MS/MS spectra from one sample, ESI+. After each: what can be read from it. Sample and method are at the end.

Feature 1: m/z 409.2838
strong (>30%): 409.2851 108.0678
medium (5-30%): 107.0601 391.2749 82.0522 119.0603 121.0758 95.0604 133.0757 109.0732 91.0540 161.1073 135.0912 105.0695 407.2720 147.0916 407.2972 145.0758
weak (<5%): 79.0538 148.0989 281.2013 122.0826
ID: C26H37N2O2+ fits the precursor and fragments; [M+H]+ of C26H36N2O2. Structure not assigned. Retention 492 s.
Assigned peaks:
- 79.0538 = C6H7+
- 91.0540 = C7H7+
- 95.0604 = C5H7N2+
- 105.0695 = C8H9+
- 107.0601 = C6H7N2+
- 119.0603 = C7H7N2+
- 281.2013 = C19H25N2+
- 391.2749 = C26H35N2O+
- 409.2851 = C26H37N2O2+ (precursor)

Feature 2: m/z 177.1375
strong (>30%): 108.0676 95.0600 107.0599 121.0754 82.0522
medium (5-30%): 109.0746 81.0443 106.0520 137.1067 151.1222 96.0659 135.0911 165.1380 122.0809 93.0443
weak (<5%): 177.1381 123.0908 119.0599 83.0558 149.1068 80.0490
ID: The ion is C11H17N2+. Retention 356 s.
Assigned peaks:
- 81.0443 = C4H5N2+
- 93.0443 = C5H5N2+
- 95.0600 = C5H7N2+
- 107.0599 = C6H7N2+
- 109.0746 = C6H9N2+
- 137.1067 = C8H13N2+
- 151.1222 = C9H15N2+
- 177.1381 = C11H17N2+ (precursor)

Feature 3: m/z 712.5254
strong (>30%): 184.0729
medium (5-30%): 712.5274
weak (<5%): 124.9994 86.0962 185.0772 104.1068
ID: Level 3: PC O-32:4 | C40H74NO7P | [M+H]+. Retention 1036 s.
Assigned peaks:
- 184.0729 = C5H15NO4P+
- 712.5274 = C40H75NO7P+ (precursor)

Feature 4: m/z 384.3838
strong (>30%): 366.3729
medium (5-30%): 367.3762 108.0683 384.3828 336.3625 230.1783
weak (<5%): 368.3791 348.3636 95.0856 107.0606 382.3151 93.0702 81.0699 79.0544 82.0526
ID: The ion is C24H50NO2+. Retention 792 s.
Assigned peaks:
- 336.3625 = C23H46N+
- 348.3636 = C24H46N+
- 366.3729 = C24H48NO+
- 384.3828 = C24H50NO2+ (precursor)

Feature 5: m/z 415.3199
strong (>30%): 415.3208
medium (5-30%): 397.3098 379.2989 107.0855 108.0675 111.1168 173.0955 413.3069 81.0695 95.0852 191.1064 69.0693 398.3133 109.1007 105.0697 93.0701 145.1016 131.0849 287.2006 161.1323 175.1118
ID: The ion is C27H43O3+. Retention 921 s.
Assigned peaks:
- 69.0693 = C5H9+
- 81.0695 = C6H9+
- 93.0701 = C7H9+
- 95.0852 = C7H11+
- 105.0697 = C8H9+
- 107.0855 = C8H11+
- 109.1007 = C8H13+
- 111.1168 = C8H15+
- 131.0849 = C10H11+
- 145.1016 = C11H13+
- 161.1323 = C12H17+
- 173.0955 = C12H13O+
- 175.1118 = C12H15O+
- 191.1064 = C12H15O2+
- 287.2006 = C19H27O2+
- 379.2989 = C27H39O+
- 397.3098 = C27H41O2+
- 415.3208 = C27H43O3+ (precursor)

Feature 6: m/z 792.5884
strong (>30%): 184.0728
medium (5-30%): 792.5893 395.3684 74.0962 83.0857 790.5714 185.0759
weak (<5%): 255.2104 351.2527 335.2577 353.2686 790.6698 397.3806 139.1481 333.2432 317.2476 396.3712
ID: Level 3: PC O-38:6 | C46H82NO7P | [M+H]+. Retention 1150 s.
Assigned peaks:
- 74.0962 = C4H12N+
- 83.0857 = C6H11+
- 184.0728 = C5H15NO4P+
- 255.2104 = C19H27+
- 335.2577 = C21H35O3+
- 351.2527 = C21H35O4+
- 395.3684 = C29H47+
- 792.5893 = C46H83NO7P+ (precursor)

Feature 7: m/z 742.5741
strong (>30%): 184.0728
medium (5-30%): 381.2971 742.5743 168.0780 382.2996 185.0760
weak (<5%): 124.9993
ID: [M+H]+ of PC O-34:3, C42H80NO7P (rule-based lipid annotation). Only the total of carbons and double bonds is known. Retention 953 s.
Assigned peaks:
- 124.9993 = C2H6O4P+
- 168.0780 = C5H15NO3P+
- 184.0728 = C5H15NO4P+
- 381.2971 = C23H41O4+
- 742.5743 = C42H81NO7P+ (precursor)

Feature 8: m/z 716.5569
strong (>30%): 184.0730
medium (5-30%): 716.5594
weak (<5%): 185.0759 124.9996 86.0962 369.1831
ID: [M+H]+ of PC O-32:2, C40H78NO7P (rule-based lipid annotation). Sum composition; the individual chains are not resolved. Retention 925 s.
Assigned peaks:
- 184.0730 = C5H15NO4P+
- 716.5594 = C40H79NO7P+ (precursor)

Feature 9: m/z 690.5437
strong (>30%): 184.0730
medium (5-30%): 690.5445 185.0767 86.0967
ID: The ion is C38H77NO7P+. Retention 1235 s.
Assigned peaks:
- 86.0967 = C5H12N+
- 184.0730 = C5H15NO4P+
- 690.5445 = C38H77NO7P+ (precursor)

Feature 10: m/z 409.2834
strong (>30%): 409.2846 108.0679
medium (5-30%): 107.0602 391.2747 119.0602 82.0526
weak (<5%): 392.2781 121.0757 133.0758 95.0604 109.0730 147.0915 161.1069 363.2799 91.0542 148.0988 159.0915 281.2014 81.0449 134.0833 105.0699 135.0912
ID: C26H37N2O2+ fits the precursor and fragments; [M+H]+ of C26H36N2O2. Structure not assigned. Retention 461 s.
Assigned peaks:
- 81.0449 = C4H5N2+
- 91.0542 = C7H7+
- 95.0604 = C5H7N2+
- 105.0699 = C8H9+
- 107.0602 = C6H7N2+
- 119.0602 = C7H7N2+
- 281.2014 = C19H25N2+
- 363.2799 = C25H35N2+
- 391.2747 = C26H35N2O+

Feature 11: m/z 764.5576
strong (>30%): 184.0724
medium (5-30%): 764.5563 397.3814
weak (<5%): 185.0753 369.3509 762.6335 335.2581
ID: [M+H]+ of PC O-36:6, C44H78NO7P (rule-based lipid annotation). Retention 1093 s.
Assigned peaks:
- 184.0724 = C5H15NO4P+
- 397.3814 = C29H49+
- 764.5563 = C44H79NO7P+ (precursor)

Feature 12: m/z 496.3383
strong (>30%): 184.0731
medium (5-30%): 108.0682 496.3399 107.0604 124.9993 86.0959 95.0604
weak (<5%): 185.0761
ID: The ion is C24H51NO7P+. Retention 570 s.
Assigned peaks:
- 86.0959 = C5H12N+
- 124.9993 = C2H6O4P+
- 184.0731 = C5H15NO4P+
- 496.3399 = C24H51NO7P+ (precursor)

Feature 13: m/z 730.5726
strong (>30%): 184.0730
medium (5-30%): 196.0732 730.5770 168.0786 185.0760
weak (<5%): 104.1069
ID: The ion is C41H81NO7P+. Retention 1006 s.
Assigned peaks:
- 104.1069 = C5H14NO+
- 168.0786 = C5H15NO3P+
- 184.0730 = C5H15NO4P+
- 196.0732 = C6H15NO4P+
- 730.5770 = C41H81NO7P+ (precursor)

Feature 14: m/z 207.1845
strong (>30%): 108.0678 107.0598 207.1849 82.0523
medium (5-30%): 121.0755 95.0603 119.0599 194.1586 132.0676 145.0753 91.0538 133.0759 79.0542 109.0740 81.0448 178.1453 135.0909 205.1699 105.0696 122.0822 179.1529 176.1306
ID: The ion is C13H23N2+. Retention 363 s.
Assigned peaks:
- 79.0542 = C6H7+
- 81.0448 = C4H5N2+
- 91.0538 = C7H7+
- 95.0603 = C5H7N2+
- 105.0696 = C8H9+
- 107.0598 = C6H7N2+
- 179.1529 = C11H19N2+
- 207.1849 = C13H23N2+ (precursor)

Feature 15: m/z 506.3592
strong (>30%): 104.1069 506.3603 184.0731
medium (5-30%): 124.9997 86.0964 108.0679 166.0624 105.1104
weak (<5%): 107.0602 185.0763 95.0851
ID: [M+H]+ of LPC O-18:2, C26H52NO6P. Retention 572 s.
Assigned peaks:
- 86.0964 = C5H12N+
- 104.1069 = C5H14NO+
- 124.9997 = C2H6O4P+
- 166.0624 = C5H13NO3P+
- 184.0731 = C5H15NO4P+
- 506.3603 = C26H53NO6P+ (precursor)

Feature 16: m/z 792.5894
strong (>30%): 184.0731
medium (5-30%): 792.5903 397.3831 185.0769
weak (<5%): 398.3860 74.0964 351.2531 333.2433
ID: [M+H]+ of PC O-38:6, C46H82NO7P (rule-based lipid annotation). Only the total of carbons and double bonds is known. Retention 1220 s.
Assigned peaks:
- 184.0731 = C5H15NO4P+
- 397.3831 = C29H49+
- 792.5903 = C46H83NO7P+ (precursor)

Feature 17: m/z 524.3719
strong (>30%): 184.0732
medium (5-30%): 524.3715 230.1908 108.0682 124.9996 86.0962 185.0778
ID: The ion is C26H55NO7P+. Retention 1319 s.
Assigned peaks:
- 86.0962 = C5H12N+
- 124.9996 = C2H6O4P+
- 184.0732 = C5H15NO4P+
- 230.1908 = C16H24N+
- 524.3715 = C26H55NO7P+ (precursor)

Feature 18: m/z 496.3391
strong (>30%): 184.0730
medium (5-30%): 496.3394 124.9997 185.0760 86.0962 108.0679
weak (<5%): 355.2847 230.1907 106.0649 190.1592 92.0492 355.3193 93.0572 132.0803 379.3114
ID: The ion is C24H51NO7P+. Retention 1313 s.
Assigned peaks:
- 86.0962 = C5H12N+
- 124.9997 = C2H6O4P+
- 184.0730 = C5H15NO4P+
- 230.1907 = C16H24N+
- 355.2847 = C21H39O4+
- 496.3394 = C24H51NO7P+ (precursor)

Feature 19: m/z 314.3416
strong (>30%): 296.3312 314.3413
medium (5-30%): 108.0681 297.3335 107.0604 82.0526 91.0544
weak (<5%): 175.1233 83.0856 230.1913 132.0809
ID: The ion is C20H44NO+. Retention 692 s.
Possible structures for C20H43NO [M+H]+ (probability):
- Paecilaminol, CCC(C)CC(C)CCCCCCCCCCC(O)C(C)N 20%
- 18-(dimethylamino)octadecan-7-ol, CCCCCCC(O)CCCCCCCCCCCN(C)C 8%
- 18-(ethylamino)octadecan-2-ol, CCNCCCCCCCCCCCCCCCCC(C)O 4%
- something else 68%
Assigned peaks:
- 83.0856 = C6H11+
- 296.3312 = C20H42N+
- 314.3413 = C20H44NO+ (precursor)

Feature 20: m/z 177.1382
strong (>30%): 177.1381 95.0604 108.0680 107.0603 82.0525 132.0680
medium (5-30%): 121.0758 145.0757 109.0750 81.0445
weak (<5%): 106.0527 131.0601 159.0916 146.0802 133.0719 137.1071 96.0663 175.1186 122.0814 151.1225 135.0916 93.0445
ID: The ion is C11H17N2+. Retention 1301 s.
Assigned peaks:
- 81.0445 = C4H5N2+
- 93.0445 = C5H5N2+
- 95.0604 = C5H7N2+
- 107.0603 = C6H7N2+
- 109.0750 = C6H9N2+
- 137.1071 = C8H13N2+
- 151.1225 = C9H15N2+
- 177.1381 = C11H17N2+ (precursor)

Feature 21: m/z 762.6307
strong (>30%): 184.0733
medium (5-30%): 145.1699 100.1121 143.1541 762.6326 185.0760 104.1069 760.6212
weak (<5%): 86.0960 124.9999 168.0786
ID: The ion is C43H89NO7P+. Retention 1031 s.
Assigned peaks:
- 100.1121 = C6H14N+
- 104.1069 = C5H14NO+
- 184.0733 = C5H15NO4P+
- 762.6326 = C43H89NO7P+ (precursor)

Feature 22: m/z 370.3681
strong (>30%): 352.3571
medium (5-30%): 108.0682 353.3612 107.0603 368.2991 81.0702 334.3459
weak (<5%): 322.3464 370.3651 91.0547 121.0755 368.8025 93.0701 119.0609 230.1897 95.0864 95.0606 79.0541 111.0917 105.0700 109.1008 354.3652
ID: The ion is C23H48NO2+. Retention 758 s.
Assigned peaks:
- 81.0702 = C6H9+
- 91.0547 = C7H7+
- 93.0701 = C7H9+
- 322.3464 = C22H44N+
- 334.3459 = C23H44N+
- 352.3571 = C23H46NO+
- 370.3651 = C23H48NO2+ (precursor)

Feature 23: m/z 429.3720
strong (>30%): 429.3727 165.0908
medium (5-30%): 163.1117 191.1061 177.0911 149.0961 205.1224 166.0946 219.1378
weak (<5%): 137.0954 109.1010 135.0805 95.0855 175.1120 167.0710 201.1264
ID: The ion is C29H49O2+. Retention 1108 s.
Possible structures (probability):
- Cc1c(C)c2c(c(C)c1O)C=CC(C)(CCCC(C)CCCC(C)CCCC(C)C)O2 as [M+H]+ 12%
- Tocopherylquinone, CC1=C(C)C(=O)C(CCC(C)(O)CCCC(C)CCCC(C)CCCC(C)C)=C(C)C1=O as [M+H-H2O]+ 9%
- Cc1c(C)c2c(c(C)c1O)CCC(C)(CCCC(C)CCCC(C)CCCC(C)(C)O)O2 as [M+H-H2O]+ 4%
- 13-hydroxy-alpha-tocopherol, Cc1c(C)c2c(c(C)c1O)CCC(C)(CCCC(C)CCCC(C)CCCC(C)CO)O2 as [M+H-H2O]+ 3%
- something else 72%
Assigned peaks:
- 95.0855 = C7H11+
- 109.1010 = C8H13+
- 137.0954 = C9H13O+
- 149.0961 = C10H13O+
- 163.1117 = C11H15O+
- 165.0908 = C10H13O2+
- 175.1120 = C12H15O+
- 177.0911 = C11H13O2+
- 191.1061 = C12H15O2+
- 201.1264 = C14H17O+
- 205.1224 = C13H17O2+
- 219.1378 = C14H19O2+
- 429.3727 = C29H49O2+ (precursor)

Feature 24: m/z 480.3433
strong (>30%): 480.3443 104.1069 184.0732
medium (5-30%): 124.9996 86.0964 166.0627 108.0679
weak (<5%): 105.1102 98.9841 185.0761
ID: The ion is C24H51NO6P+. Retention 544 s.
Assigned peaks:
- 86.0964 = C5H12N+
- 104.1069 = C5H14NO+
- 124.9996 = C2H6O4P+
- 166.0627 = C5H13NO3P+
- 184.0732 = C5H15NO4P+
- 480.3443 = C24H51NO6P+ (precursor)

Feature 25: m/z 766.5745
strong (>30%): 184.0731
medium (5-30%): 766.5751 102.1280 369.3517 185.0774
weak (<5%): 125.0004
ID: ether phosphatidylcholine; PC O-36:5; C44H80NO7P; [M+H]+. Sum composition; the individual chains are not resolved. Retention 1223 s.
Assigned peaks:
- 102.1280 = C6H16N+
- 125.0004 = C2H6O4P+
- 184.0731 = C5H15NO4P+
- 369.3517 = C27H45+
- 766.5751 = C44H81NO7P+ (precursor)

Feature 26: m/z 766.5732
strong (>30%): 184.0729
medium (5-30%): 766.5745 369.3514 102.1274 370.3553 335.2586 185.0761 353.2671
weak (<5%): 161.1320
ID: ether phosphatidylcholine; PC O-36:5; C44H80NO7P; [M+H]+. Retention 1192 s.
Assigned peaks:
- 102.1274 = C6H16N+
- 184.0729 = C5H15NO4P+
- 335.2586 = C21H35O3+
- 353.2671 = C21H37O4+
- 369.3514 = C27H45+
- 766.5745 = C44H81NO7P+ (precursor)

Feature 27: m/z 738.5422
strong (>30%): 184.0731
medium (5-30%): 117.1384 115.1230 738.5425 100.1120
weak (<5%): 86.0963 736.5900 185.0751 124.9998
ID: Level 3: PC O-34:5 | C42H76NO7P | [M+H]+. Only the total of carbons and double bonds is known. Retention 1030 s.
Assigned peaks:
- 86.0963 = C5H12N+
- 100.1120 = C6H14N+
- 184.0731 = C5H15NO4P+
- 738.5425 = C42H77NO7P+ (precursor)

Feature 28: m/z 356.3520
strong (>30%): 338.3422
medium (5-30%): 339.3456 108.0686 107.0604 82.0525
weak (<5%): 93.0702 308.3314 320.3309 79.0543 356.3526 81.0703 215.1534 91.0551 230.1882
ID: The ion is C22H46NO2+. Retention 716 s.
Assigned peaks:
- 79.0543 = C6H7+
- 93.0702 = C7H9+
- 308.3314 = C21H42N+
- 320.3309 = C22H42N+
- 338.3422 = C22H44NO+
- 356.3526 = C22H46NO2+ (precursor)

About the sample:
Sample origin: Spongionella (sponge)
Extract: dichloromethane-methanol (1:1)
Setting: Solomon Islands
Material: frozen sponge tissue
Method: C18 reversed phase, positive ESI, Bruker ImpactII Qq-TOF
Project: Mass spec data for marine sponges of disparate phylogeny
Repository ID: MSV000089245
